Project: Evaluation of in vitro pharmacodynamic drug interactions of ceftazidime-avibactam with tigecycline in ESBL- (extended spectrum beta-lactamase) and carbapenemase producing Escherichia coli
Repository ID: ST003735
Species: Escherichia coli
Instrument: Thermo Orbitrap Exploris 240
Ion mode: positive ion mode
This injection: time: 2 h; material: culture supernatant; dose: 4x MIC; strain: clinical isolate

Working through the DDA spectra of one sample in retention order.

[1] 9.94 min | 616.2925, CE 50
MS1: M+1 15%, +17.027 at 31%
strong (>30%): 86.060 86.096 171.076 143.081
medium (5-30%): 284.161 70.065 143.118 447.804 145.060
C25H42N7O11+; most likely C25H41N7O11 as [M+H]+. No structure assigned. Class: Carboxylic acids and derivatives.
Peaks: 171.076 C7H11N2O3+ | 145.060 C5H9N2O3+ | 143.118 C7H15N2O+ | 143.081 C6H11N2O2+ | 86.096 C5H12N+ | 86.060 C4H8NO+ | 70.065 C4H8N+

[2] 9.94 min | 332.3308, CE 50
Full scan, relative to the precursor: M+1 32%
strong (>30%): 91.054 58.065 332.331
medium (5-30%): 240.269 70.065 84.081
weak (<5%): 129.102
Composition C23H42N+; not identified further. Class: Benzene and substituted derivatives.
Peaks: 332.331 precursor | 240.269 C16H34N+ loss of C7H8 | 91.054 C7H7+ | 84.081 C5H10N+ | 70.065 C4H8N+ | 58.065 C3H8N+

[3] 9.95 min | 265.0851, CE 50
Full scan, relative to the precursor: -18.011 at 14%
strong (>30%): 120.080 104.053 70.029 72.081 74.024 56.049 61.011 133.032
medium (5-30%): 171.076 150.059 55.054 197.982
C9H17N2O5S+; most likely C9H16N2O5S as [M+H]+. No structure assigned.
Peaks: 171.076 C7H11N2O3+ loss of C2H6O2S | 150.059 C5H12NO2S+ | 133.032 C5H9O2S+ | 120.080 C8H10N+ | 104.053 C4H10NS+ | 74.024 C2H4NO2+ | 72.081 C4H10N+ | 70.029 C3H4NO+ | 61.011 C2H5S+ | 56.049 C3H6N+ | 55.054 C4H7+
Ranked candidates for C9H16N2O5S [M+H]+: CSCCC(NC(=O)CC(N)C(=O)O)C(=O)O (0.43) | Asp-Met, CSCCC(NC(=O)C(N)CC(=O)O)C(=O)O (0.16) | something else (0.41)
